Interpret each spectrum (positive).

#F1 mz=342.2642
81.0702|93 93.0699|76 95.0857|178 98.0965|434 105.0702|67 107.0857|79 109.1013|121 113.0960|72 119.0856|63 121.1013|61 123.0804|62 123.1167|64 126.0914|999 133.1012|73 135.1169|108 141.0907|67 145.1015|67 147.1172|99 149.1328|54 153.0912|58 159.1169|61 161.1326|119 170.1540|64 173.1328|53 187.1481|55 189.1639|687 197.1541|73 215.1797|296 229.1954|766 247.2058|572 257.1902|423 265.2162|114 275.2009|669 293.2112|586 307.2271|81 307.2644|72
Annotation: The ion is C19H36NO4+. Retention 632 s.
Peak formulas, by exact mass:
- 81.0702 = C6H9+
- 93.0699 = C7H9+
- 95.0857 = C7H11+
- 105.0702 = C8H9+
- 107.0857 = C8H11+
- 109.1013 = C8H13+
- 113.0960 = C7H13O+
- 119.0856 = C9H11+
- 121.1013 = C9H13+
- 123.0804 = C8H11O+
- 123.1167 = C9H15+
- 133.1012 = C10H13+
- 135.1169 = C10H15+
- 141.0907 = C8H13O2+
- 145.1015 = C11H13+
- 147.1172 = C11H15+
- 149.1328 = C11H17+
- 153.0912 = C9H13O2+
- 159.1169 = C12H15+
- 161.1326 = C12H17+
- 170.1540 = C10H20NO+
- 173.1328 = C13H17+
- 187.1481 = C14H19+
- 197.1541 = C12H21O2+
- 215.1797 = C16H23+
- 229.1954 = C17H25+
- 247.2058 = C17H27O+ loss of C2H9NO3
- 257.1902 = C18H25O+ loss of CH11NO3
- 265.2162 = C17H29O2+ loss of C2H7NO2
- 275.2009 = C18H27O2+ loss of CH9NO2
- 293.2112 = C18H29O3+ loss of CH7NO
- 307.2271 = C19H31O3+ loss of H2O + NH3

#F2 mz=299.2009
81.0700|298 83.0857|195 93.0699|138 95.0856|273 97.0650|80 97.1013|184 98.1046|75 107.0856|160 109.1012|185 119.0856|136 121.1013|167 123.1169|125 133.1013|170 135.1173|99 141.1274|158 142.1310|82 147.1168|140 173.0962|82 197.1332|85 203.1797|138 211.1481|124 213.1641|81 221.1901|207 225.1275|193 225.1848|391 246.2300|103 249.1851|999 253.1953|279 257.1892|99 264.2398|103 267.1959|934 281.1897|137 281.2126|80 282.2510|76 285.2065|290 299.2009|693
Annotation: The ion is C20H27O2+. Retention 633 s.
Peak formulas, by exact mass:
- 81.0700 = C6H9+
- 83.0857 = C6H11+
- 93.0699 = C7H9+
- 95.0856 = C7H11+
- 97.0650 = C6H9O+
- 97.1013 = C7H13+
- 107.0856 = C8H11+
- 109.1012 = C8H13+
- 119.0856 = C9H11+
- 121.1013 = C9H13+
- 123.1169 = C9H15+
- 133.1013 = C10H13+
- 135.1173 = C10H15+
- 141.1274 = C9H17O+
- 147.1168 = C11H15+
- 173.0962 = C12H13O+
- 197.1332 = C15H17+
- 203.1797 = C15H23+ loss of C5H4O2
- 211.1481 = C16H19+ loss of C4H8O2
- 213.1641 = C16H21+ loss of C4H6O2
- 225.1275 = C16H17O+ loss of C4H10O
- 249.1851 = C16H25O2+ loss of C4H2
- 253.1953 = C19H25+ loss of CH2O2
- 281.1897 = C20H25O+ loss of H2O
- 299.2009 = C20H27O2+ (precursor)

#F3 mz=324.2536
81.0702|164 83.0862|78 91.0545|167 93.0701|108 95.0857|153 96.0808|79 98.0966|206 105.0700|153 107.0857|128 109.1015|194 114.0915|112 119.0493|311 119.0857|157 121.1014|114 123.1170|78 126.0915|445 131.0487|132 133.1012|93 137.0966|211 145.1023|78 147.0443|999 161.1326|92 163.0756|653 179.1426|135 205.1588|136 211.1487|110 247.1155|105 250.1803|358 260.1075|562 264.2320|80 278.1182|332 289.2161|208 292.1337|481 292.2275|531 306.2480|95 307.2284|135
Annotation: The ion is C19H34NO3+. Retention 637 s.
Peak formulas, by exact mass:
- 81.0702 = C6H9+
- 83.0862 = C6H11+
- 91.0545 = C7H7+
- 93.0701 = C7H9+
- 95.0857 = C7H11+
- 105.0700 = C8H9+
- 107.0857 = C8H11+
- 109.1015 = C8H13+
- 119.0493 = C8H7O+
- 119.0857 = C9H11+
- 121.1014 = C9H13+
- 123.1170 = C9H15+
- 131.0487 = C9H7O+
- 133.1012 = C10H13+
- 137.0966 = C9H13O+
- 145.1023 = C11H13+
- 147.0443 = C9H7O2+
- 161.1326 = C12H17+
- 163.0756 = C10H11O2+
- 179.1426 = C12H19O+
- 205.1588 = C14H21O+
- 211.1487 = C16H19+
- 250.1803 = C15H24NO2+ loss of C4H10O
- 264.2320 = C17H30NO+ loss of C2H4O2
- 289.2161 = C19H29O2+ loss of H2O + NH3
- 292.2275 = C18H30NO2+ loss of CH4O

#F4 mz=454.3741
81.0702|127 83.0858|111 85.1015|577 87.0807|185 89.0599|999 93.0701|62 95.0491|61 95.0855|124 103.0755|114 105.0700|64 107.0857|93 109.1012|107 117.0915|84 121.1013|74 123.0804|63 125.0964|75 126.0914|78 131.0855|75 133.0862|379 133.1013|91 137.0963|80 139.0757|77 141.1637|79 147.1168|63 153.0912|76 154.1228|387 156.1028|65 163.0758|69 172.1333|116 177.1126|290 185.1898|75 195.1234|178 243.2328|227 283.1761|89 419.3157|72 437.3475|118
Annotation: The ion is C23H52NO7+. Retention 640 s.
Peak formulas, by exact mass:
- 81.0702 = C6H9+
- 83.0858 = C6H11+
- 85.1015 = C6H13+
- 87.0807 = C5H11O+
- 89.0599 = C4H9O2+
- 93.0701 = C7H9+
- 95.0491 = C6H7O+
- 95.0855 = C7H11+
- 103.0755 = C5H11O2+
- 105.0700 = C8H9+
- 107.0857 = C8H11+
- 109.1012 = C8H13+
- 117.0915 = C6H13O2+
- 121.1013 = C9H13+
- 123.0804 = C8H11O+
- 125.0964 = C8H13O+
- 131.0855 = C10H11+
- 133.0862 = C6H13O3+
- 133.1013 = C10H13+
- 137.0963 = C9H13O+
- 139.0757 = C8H11O2+
- 141.1637 = C10H21+
- 147.1168 = C11H15+
- 153.0912 = C9H13O2+
- 154.1228 = C9H16NO+
- 156.1028 = C8H14NO2+
- 163.0758 = C10H11O2+
- 172.1333 = C9H18NO2+
- 177.1126 = C8H17O4+
- 185.1898 = C12H25O+
- 195.1234 = C8H19O5+
- 243.2328 = C15H31O2+
- 283.1761 = C12H27O7+
- 437.3475 = C23H49O7+ loss of NH3

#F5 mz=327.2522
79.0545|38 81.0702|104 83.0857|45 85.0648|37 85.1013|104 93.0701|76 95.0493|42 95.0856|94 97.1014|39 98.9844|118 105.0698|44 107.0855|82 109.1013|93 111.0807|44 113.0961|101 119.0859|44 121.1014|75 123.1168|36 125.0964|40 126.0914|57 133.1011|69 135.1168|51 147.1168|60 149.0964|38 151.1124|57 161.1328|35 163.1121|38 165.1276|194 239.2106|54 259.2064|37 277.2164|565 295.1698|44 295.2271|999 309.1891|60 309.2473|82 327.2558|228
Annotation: Likely formula C19H34O4 ([M+H]+, ion C19H35O4+). Class: Fatty Acyls. Retention 642 s.
Peak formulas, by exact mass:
- 81.0702 = C6H9+
- 83.0857 = C6H11+
- 85.1013 = C6H13+
- 93.0701 = C7H9+
- 95.0493 = C6H7O+
- 95.0856 = C7H11+
- 105.0698 = C8H9+
- 107.0855 = C8H11+
- 109.1013 = C8H13+
- 111.0807 = C7H11O+
- 113.0961 = C7H13O+
- 119.0859 = C9H11+
- 121.1014 = C9H13+
- 125.0964 = C8H13O+
- 133.1011 = C10H13+
- 135.1168 = C10H15+
- 147.1168 = C11H15+
- 151.1124 = C10H15O+
- 165.1276 = C11H17O+
- 277.2164 = C18H29O2+ loss of CH6O2
- 295.2271 = C18H31O3+ loss of CH4O
- 327.2558 = C19H35O4+ (precursor)
Possible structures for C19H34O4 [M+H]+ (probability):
- methyl 9,12-dioxooctadecanoate, CCCCCCC(=O)CCC(=O)CCCCCCCC(=O)OC: 0.22
- methyl 8,11-dioxooctadecanoate, CCCCCCCC(=O)CCC(=O)CCCCCCC(=O)OC: 0.03
- other: 0.75

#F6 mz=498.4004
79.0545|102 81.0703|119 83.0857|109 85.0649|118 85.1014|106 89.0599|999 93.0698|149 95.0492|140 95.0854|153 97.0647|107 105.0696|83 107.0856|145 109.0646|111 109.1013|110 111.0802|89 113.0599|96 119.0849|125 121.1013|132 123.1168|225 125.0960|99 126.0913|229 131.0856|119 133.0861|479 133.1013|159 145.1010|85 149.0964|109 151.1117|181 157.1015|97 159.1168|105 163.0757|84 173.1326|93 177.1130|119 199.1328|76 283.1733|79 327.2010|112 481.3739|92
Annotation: The ion is C25H56NO8+. Class: Organooxygen compounds. Retention 643 s.
Peak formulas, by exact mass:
- 79.0545 = C6H7+
- 81.0703 = C6H9+
- 83.0857 = C6H11+
- 85.0649 = C5H9O+
- 85.1014 = C6H13+
- 89.0599 = C4H9O2+
- 93.0698 = C7H9+
- 95.0492 = C6H7O+
- 95.0854 = C7H11+
- 97.0647 = C6H9O+
- 105.0696 = C8H9+
- 107.0856 = C8H11+
- 109.0646 = C7H9O+
- 109.1013 = C8H13+
- 111.0802 = C7H11O+
- 113.0599 = C6H9O2+
- 119.0849 = C9H11+
- 121.1013 = C9H13+
- 123.1168 = C9H15+
- 125.0960 = C8H13O+
- 131.0856 = C10H11+
- 133.0861 = C6H13O3+
- 133.1013 = C10H13+
- 145.1010 = C11H13+
- 149.0964 = C10H13O+
- 151.1117 = C10H15O+
- 157.1015 = C12H13+
- 159.1168 = C12H15+
- 163.0757 = C10H11O2+
- 173.1326 = C13H17+
- 177.1130 = C8H17O4+
- 199.1328 = C11H19O3+
- 327.2010 = C14H31O8+
- 481.3739 = C25H53O8+ loss of NH3

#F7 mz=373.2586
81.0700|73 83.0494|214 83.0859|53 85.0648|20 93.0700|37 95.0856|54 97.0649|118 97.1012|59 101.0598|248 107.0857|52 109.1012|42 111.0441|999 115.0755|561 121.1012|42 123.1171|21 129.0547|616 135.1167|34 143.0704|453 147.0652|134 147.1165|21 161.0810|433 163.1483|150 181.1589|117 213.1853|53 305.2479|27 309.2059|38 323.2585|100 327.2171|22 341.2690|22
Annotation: Likely formula C20H36O6 ([M+H]+, ion C20H37O6+). Class: Fatty Acyls. Retention 651 s.
Peak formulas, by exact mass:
- 81.0700 = C6H9+
- 83.0494 = C5H7O+
- 83.0859 = C6H11+
- 95.0856 = C7H11+
- 97.0649 = C6H9O+
- 97.1012 = C7H13+
- 101.0598 = C5H9O2+
- 107.0857 = C8H11+
- 109.1012 = C8H13+
- 111.0441 = C6H7O2+
- 115.0755 = C6H11O2+
- 121.1012 = C9H13+
- 129.0547 = C6H9O3+
- 143.0704 = C7H11O3+
- 147.0652 = C6H11O4+
- 161.0810 = C7H13O4+
- 163.1483 = C12H19+
- 181.1589 = C12H21O+
- 213.1853 = C13H25O2+

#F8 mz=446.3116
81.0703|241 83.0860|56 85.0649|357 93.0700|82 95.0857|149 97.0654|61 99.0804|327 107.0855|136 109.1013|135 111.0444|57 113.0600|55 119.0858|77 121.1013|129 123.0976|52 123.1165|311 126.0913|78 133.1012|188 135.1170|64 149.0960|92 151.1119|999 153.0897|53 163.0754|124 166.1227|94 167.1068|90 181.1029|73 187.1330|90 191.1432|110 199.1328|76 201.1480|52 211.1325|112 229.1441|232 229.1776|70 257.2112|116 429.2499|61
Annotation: Likely formula C23H40O7 ([M+NH4]+, ion C23H44NO7+). Retention 660 s.
Peak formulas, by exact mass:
- 81.0703 = C6H9+
- 83.0860 = C6H11+
- 85.0649 = C5H9O+
- 93.0700 = C7H9+
- 95.0857 = C7H11+
- 97.0654 = C6H9O+
- 99.0804 = C6H11O+
- 107.0855 = C8H11+
- 109.1013 = C8H13+
- 111.0444 = C6H7O2+
- 113.0600 = C6H9O2+
- 119.0858 = C9H11+
- 121.1013 = C9H13+
- 123.1165 = C9H15+
- 133.1012 = C10H13+
- 135.1170 = C10H15+
- 149.0960 = C10H13O+
- 151.1119 = C10H15O+
- 163.0754 = C10H11O2+
- 166.1227 = C10H16NO+
- 167.1068 = C10H15O2+
- 187.1330 = C10H19O3+
- 191.1432 = C13H19O+
- 199.1328 = C11H19O3+
- 201.1480 = C11H21O3+
- 211.1325 = C12H19O3+
- 229.1441 = C12H21O4+
- 257.2112 = C15H29O3+

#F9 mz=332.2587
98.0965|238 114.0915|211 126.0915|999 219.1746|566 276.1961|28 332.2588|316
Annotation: Likely formula C21H33NO2 ([M+H]+, ion C21H34NO2+). Class: Benzene and substituted derivatives. Retention 661 s.
Peak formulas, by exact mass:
- 98.0965 = C6H12N+
- 114.0915 = C6H12NO+
- 126.0915 = C7H12NO+
- 219.1746 = C15H23O+
- 332.2588 = C21H34NO2+ (precursor)
Possible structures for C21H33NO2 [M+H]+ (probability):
- 1-[(3,5-ditert-butyl-4-hydroxyphenyl)methyl]azepan-2-one, CC(C)(C)c1cc(CN2CCCCCC2=O)cc(C(C)(C)C)c1O: 0.41
- other: 0.59

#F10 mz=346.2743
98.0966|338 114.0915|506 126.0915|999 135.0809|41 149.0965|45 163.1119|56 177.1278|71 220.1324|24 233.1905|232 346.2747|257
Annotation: Likely formula C22H35NO2 ([M+H]+, ion C22H36NO2+). Retention 666 s.
Peak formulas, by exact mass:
- 98.0966 = C6H12N+
- 114.0915 = C6H12NO+
- 126.0915 = C7H12NO+
- 135.0809 = C9H11O+
- 149.0965 = C10H13O+
- 163.1119 = C11H15O+
- 177.1278 = C12H17O+
- 233.1905 = C16H25O+
- 346.2747 = C22H36NO2+ (precursor)

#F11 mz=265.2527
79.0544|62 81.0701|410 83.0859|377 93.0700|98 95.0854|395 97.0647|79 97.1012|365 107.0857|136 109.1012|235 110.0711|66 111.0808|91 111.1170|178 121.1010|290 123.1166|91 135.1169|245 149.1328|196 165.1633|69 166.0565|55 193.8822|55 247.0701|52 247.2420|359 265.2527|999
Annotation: The ion is C18H33O+. Class: Fatty Acyls. Retention 677 s.
Peak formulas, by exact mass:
- 79.0544 = C6H7+
- 81.0701 = C6H9+
- 83.0859 = C6H11+
- 93.0700 = C7H9+
- 95.0854 = C7H11+
- 97.0647 = C6H9O+
- 97.1012 = C7H13+
- 107.0857 = C8H11+
- 109.1012 = C8H13+
- 111.0808 = C7H11O+
- 111.1170 = C8H15+
- 121.1010 = C9H13+
- 123.1166 = C9H15+
- 135.1169 = C10H15+
- 149.1328 = C11H17+
- 165.1633 = C12H21+
- 247.2420 = C18H31+ loss of H2O
- 265.2527 = C18H33O+ (precursor)

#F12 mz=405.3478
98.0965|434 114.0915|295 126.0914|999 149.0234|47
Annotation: Ion formula probably C25H45N2O2+. This ion alone may not settle the call. Retention 678 s.
Peak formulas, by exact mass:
- 98.0965 = C6H12N+
- 114.0915 = C6H12NO+
- 126.0914 = C7H12NO+

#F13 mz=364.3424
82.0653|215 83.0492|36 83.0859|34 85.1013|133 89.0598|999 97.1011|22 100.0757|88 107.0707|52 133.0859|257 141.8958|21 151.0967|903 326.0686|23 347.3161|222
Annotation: The ion is C20H46NO4+. Class: Organooxygen compounds. Retention 688 s.
Peak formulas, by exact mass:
- 85.1013 = C6H13+
- 107.0707 = C4H11O3+
- 151.0967 = C6H15O4+
- 347.3161 = C20H43O4+ loss of NH3

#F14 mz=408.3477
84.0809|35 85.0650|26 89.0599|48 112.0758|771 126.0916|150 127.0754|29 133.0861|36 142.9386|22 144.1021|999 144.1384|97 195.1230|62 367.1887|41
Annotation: The ion is C25H46NO3+. Retention 699 s.
Peak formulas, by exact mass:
- 112.0758 = C6H10NO+
- 126.0916 = C7H12NO+
- 144.1021 = C7H14NO2+
- 144.1384 = C8H18NO+

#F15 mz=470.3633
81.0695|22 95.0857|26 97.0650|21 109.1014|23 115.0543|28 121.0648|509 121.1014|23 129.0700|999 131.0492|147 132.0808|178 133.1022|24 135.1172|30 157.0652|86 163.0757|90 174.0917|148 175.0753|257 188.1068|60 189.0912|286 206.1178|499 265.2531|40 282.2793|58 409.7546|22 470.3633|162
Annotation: Ion formula probably C30H48NO3+. Retention 707 s.
Peak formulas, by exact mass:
- 121.0648 = C8H9O+
- 129.0700 = C10H9+
- 131.0492 = C9H7O+
- 132.0808 = C9H10N+
- 157.0652 = C11H9O+
- 163.0757 = C10H11O2+
- 174.0917 = C11H12NO+
- 175.0753 = C11H11O2+
- 188.1068 = C12H14NO+
- 189.0912 = C12H13O2+
- 206.1178 = C12H16NO2+
- 282.2793 = C18H36NO+
- 470.3633 = C30H48NO3+ (precursor)

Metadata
Source given for the study: environmental samples
Mass spectrometer: Q Exactive
Material: reef water dissolved organic matter
Setting: coral reef
Data set: Moorea2021 Diel PearlJam Recharge
Repository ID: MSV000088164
